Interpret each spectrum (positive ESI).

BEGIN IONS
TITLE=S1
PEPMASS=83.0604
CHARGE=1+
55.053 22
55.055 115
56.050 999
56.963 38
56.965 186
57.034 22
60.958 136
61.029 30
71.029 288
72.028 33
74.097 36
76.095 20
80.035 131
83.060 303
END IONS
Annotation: Ion C4H7N2+, likely [M+H]+ of C4H6N2; structure open. (p = 0.92). Retention time: 242 s.
Peak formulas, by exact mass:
- 56.050: C3H6N+ loss of HCN
- 83.060: C4H7N2+ precursor
Ranked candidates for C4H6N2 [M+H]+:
- Fomepizole, Cc1cn[nH]c1, p=48%
- 4-methylimidazole, Cc1cnc[nH]1, p=6%
- none of these, p=46%

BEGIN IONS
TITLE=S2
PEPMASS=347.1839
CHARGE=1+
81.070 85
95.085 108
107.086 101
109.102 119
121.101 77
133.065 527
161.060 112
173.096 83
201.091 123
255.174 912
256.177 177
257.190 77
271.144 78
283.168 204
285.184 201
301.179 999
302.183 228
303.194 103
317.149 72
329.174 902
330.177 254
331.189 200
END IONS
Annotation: The ion is C20H27O5+. (p = 1.00). Retention time: 244 s.
Peak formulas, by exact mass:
- 81.070: C6H9+
- 95.085: C7H11+
- 107.086: C8H11+
- 121.101: C9H13+
- 133.065: C9H9O+
- 161.060: C10H9O2+
- 173.096: C12H13O+
- 201.091: C13H13O2+
- 255.174: C18H23O+ loss of C2H4O4
- 257.190: C18H25O+ loss of C2H2O4
- 283.168: C19H23O2+ loss of CH2O2 + H2O
- 285.184: C19H25O2+ loss of CH2O3
- 301.179: C19H25O3+ loss of CH2O2
- 303.194: C19H27O3+ loss of CO2
- 329.174: C20H25O4+ loss of H2O

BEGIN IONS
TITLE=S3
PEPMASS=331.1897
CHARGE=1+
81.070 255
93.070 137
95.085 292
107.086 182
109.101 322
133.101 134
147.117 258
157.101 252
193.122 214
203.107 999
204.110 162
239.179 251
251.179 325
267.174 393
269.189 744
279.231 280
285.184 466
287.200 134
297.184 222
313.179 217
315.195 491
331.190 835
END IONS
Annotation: The ion is C20H27O4+. Likely class: Prenol lipids. (p = 1.00). Retention time: 244 s.
Peak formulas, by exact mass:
- 81.070: C6H9+
- 93.070: C7H9+
- 95.085: C7H11+
- 107.086: C8H11+
- 109.101: C8H13+
- 133.101: C10H13+
- 147.117: C11H15+
- 157.101: C12H13+
- 193.122: C12H17O2+
- 203.107: C13H15O2+
- 239.179: C18H23+ loss of C2H4O4
- 251.179: C19H23+ loss of CH4O4
- 267.174: C19H23O+ loss of CH2O2 + H2O
- 269.189: C19H25O+ loss of CH2O3
- 285.184: C19H25O2+ loss of CH2O2
- 287.200: C19H27O2+ loss of CO2
- 313.179: C20H25O3+ loss of H2O
- 331.190: C20H27O4+ precursor

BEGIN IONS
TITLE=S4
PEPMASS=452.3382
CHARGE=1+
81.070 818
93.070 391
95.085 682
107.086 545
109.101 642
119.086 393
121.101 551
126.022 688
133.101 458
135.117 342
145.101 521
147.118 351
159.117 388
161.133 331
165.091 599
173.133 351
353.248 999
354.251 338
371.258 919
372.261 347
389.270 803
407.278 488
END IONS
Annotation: The ion is C26H46NO5+. Likely class: Steroids and steroid derivatives. (p = 0.99). Retention time: 244 s.
Peak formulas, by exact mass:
- 81.070: C6H9+
- 93.070: C7H9+
- 95.085: C7H11+
- 107.086: C8H11+
- 109.101: C8H13+
- 119.086: C9H11+
- 121.101: C9H13+
- 133.101: C10H13+
- 135.117: C10H15+
- 145.101: C11H13+
- 147.118: C11H15+
- 159.117: C12H15+
- 161.133: C12H17+
- 165.091: C10H13O2+
- 173.133: C13H17+
- 353.248: C24H33O2+ loss of C2H13NO3
- 371.258: C24H35O3+ loss of C2H11NO2
- 389.270: C24H37O4+ loss of C2H9NO
- 407.278: C24H39O5+ loss of C2H7N

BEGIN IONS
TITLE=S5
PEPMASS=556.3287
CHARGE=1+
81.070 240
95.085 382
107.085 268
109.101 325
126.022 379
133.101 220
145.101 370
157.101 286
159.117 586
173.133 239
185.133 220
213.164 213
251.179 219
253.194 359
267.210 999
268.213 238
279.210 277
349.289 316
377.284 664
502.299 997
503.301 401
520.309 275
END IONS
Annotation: Ion C29H50NO7S+, likely [M+H]+ of C29H49NO7S; structure open. Likely class: Steroids and steroid derivatives. (p = 0.86). Retention time: 245 s.
Peak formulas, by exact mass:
- 81.070: C6H9+
- 95.085: C7H11+
- 107.085: C8H11+
- 109.101: C8H13+
- 126.022: C2H8NO3S+
- 133.101: C10H13+
- 145.101: C11H13+
- 157.101: C12H13+
- 159.117: C12H15+
- 173.133: C13H17+
- 185.133: C14H17+
- 213.164: C16H21+
- 251.179: C19H23+
- 253.194: C19H25+
- 267.210: C20H27+
- 279.210: C21H27+
- 349.289: C26H37+
- 377.284: C27H37O+
- 502.299: C29H44NO4S+ loss of 3 H2O
- 520.309: C29H46NO5S+ loss of 2 H2O

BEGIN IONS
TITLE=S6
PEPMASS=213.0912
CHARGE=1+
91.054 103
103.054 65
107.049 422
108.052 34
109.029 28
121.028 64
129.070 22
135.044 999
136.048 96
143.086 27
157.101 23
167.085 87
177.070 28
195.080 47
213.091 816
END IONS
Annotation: The ion is C14H13O2+. Likely class: Stilbenes. (p = 1.00). Retention time: 247 s.
Peak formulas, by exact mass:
- 91.054: C7H7+
- 103.054: C8H7+
- 107.049: C7H7O+
- 121.028: C7H5O2+ loss of C7H8
- 135.044: C8H7O2+ loss of C6H6
- 167.085: C13H11+ loss of CH2O2
- 195.080: C14H11O+ loss of H2O
- 213.091: C14H13O2+ precursor

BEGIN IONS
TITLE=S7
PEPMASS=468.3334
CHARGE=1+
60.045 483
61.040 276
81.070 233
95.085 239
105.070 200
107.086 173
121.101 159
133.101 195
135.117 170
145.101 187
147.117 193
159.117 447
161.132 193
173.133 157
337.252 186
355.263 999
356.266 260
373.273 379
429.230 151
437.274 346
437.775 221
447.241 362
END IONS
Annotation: The ion is C26H46NO6+. Likely class: Steroids and steroid derivatives. (p = 0.91). Retention time: 248 s.
Peak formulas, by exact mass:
- 81.070: C6H9+
- 95.085: C7H11+
- 105.070: C8H9+
- 107.086: C8H11+
- 121.101: C9H13+
- 133.101: C10H13+
- 135.117: C10H15+
- 145.101: C11H13+
- 147.117: C11H15+
- 159.117: C12H15+
- 161.132: C12H17+
- 173.133: C13H17+
- 337.252: C24H33O+
- 355.263: C24H35O2+
- 373.273: C24H37O3+ loss of C2H9NO3

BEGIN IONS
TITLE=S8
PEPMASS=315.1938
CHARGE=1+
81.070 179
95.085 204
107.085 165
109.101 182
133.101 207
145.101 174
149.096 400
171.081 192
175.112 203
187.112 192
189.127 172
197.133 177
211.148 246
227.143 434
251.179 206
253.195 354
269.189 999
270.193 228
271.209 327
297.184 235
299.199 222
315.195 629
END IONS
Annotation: The ion is C20H27O3+. (p = 0.99). Retention time: 250 s.
Peak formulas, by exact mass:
- 81.070: C6H9+
- 95.085: C7H11+
- 107.085: C8H11+
- 109.101: C8H13+
- 133.101: C10H13+
- 145.101: C11H13+
- 149.096: C10H13O+
- 171.081: C12H11O+
- 175.112: C12H15O+
- 187.112: C13H15O+
- 189.127: C13H17O+
- 197.133: C15H17+
- 211.148: C16H19+
- 227.143: C16H19O+ loss of C4H8O2
- 251.179: C19H23+ loss of CH2O2 + H2O
- 253.195: C19H25+ loss of CH2O3
- 269.189: C19H25O+ loss of CH2O2
- 297.184: C20H25O2+ loss of H2O
- 315.195: C20H27O3+ precursor
Ranked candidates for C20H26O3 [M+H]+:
- CC(C)c1ccc2c(c1)C(=O)CC1C(C)(C(=O)O)CCCC21C, p=6%
- 12-Oxograndiflorenic acid, C=C1CC23CCC4C(C)(C(=O)O)CCCC4(C)C2=CC(=O)C1C3, p=4%
- none of these, p=90%

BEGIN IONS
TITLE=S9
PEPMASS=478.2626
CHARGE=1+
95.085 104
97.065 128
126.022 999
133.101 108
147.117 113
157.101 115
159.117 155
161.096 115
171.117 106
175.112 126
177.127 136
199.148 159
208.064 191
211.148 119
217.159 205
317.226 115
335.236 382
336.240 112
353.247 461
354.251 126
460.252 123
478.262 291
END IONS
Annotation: Level 3: related to the [M+H-2H2O]+ ion of taurohyocholic acid, CC(CCC(=O)NCCS(=O)(=O)O)C1CCC2C3C(O)C(O)C4CC(O)CCC4(C)C3CCC12C, with -H2 (-2.0157 Da). (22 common, 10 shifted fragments) Ion formula C26H40NO5S+. The link is tentative. Retention time: 252 s.
Peak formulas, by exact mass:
- 95.085: C7H11+
- 126.022: C2H8NO3S+
- 133.101: C10H13+
- 147.117: C11H15+
- 157.101: C12H13+
- 159.117: C12H15+
- 161.096: C11H13O+
- 171.117: C13H15+
- 175.112: C12H15O+
- 177.127: C12H17O+
- 199.148: C15H19+
- 208.064: C7H14NO4S+
- 211.148: C16H19+
- 317.226: C24H29+
- 335.236: C24H31O+
- 353.247: C24H33O2+
- 460.252: C26H38NO4S+ loss of H2O
- 478.262: C26H40NO5S+ precursor

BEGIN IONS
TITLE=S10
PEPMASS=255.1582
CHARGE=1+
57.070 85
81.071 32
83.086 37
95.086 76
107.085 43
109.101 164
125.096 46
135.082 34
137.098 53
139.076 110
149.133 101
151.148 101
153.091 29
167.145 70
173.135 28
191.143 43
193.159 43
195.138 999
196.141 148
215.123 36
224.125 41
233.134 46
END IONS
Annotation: The ion is C14H23O4+. (p = 0.99). Retention time: 254 s.
Peak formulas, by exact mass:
- 57.070: C4H9+
- 95.086: C7H11+
- 107.085: C8H11+
- 109.101: C8H13+
- 125.096: C8H13O+
- 139.076: C8H11O2+
- 149.133: C11H17+
- 151.148: C11H19+
- 191.143: C13H19O+ loss of CH2O2 + H2O
- 193.159: C13H21O+ loss of CH2O3
- 195.138: C12H19O2+ loss of C2H4O2

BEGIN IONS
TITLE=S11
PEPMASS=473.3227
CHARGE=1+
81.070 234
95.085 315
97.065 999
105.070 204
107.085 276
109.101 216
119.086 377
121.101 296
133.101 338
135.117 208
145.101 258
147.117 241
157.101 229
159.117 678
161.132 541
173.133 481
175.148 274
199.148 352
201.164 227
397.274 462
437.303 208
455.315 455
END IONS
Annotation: The ion is C29H45O5+. (p = 1.00). Retention time: 255 s.
Peak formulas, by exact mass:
- 81.070: C6H9+
- 95.085: C7H11+
- 97.065: C6H9O+
- 105.070: C8H9+
- 107.085: C8H11+
- 109.101: C8H13+
- 119.086: C9H11+
- 121.101: C9H13+
- 133.101: C10H13+
- 135.117: C10H15+
- 145.101: C11H13+
- 147.117: C11H15+
- 157.101: C12H13+
- 159.117: C12H15+
- 161.132: C12H17+
- 173.133: C13H17+
- 175.148: C13H19+
- 199.148: C15H19+
- 201.164: C15H21+
- 397.274: C26H37O3+ loss of C3H8O2
- 437.303: C29H41O3+ loss of 2 H2O
- 455.315: C29H43O4+ loss of H2O

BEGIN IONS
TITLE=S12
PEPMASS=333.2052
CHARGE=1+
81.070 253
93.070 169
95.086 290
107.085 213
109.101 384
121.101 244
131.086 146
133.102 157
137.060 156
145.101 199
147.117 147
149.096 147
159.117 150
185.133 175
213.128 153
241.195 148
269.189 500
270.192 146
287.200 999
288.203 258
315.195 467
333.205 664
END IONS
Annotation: Ion C20H29O4+, likely [M+H]+ of C20H28O4; structure open. Likely class: Prenol lipids. (p = 0.95). Retention time: 256 s.
Peak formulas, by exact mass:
- 81.070: C6H9+
- 93.070: C7H9+
- 95.086: C7H11+
- 107.085: C8H11+
- 109.101: C8H13+
- 121.101: C9H13+
- 131.086: C10H11+
- 133.102: C10H13+
- 137.060: C8H9O2+
- 145.101: C11H13+
- 147.117: C11H15+
- 149.096: C10H13O+
- 159.117: C12H15+
- 185.133: C14H17+
- 213.128: C15H17O+
- 241.195: C18H25+ loss of C2H4O4
- 269.189: C19H25O+ loss of CH2O2 + H2O
- 287.200: C19H27O2+ loss of CH2O2
- 315.195: C20H27O3+ loss of H2O
- 333.205: C20H29O4+ precursor

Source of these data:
Organism or sample type: Mus musculus
Mass spectrometer: Q-Exactive
Preparation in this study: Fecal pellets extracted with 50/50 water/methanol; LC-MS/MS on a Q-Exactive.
Cage: 6
Genotype: LDLR knockout
Time: collection 5
Latitude and longitude as deposited: 32.84 N, 117.26 W
Material: feces
Medium: high-fat diet
Setting: In chamber
Dose: 6 weeks
Extract: 50/50 water/methanol
Treatment: intermittent hypoxia (IHH)
Title: Mouse Fecal Metabolites
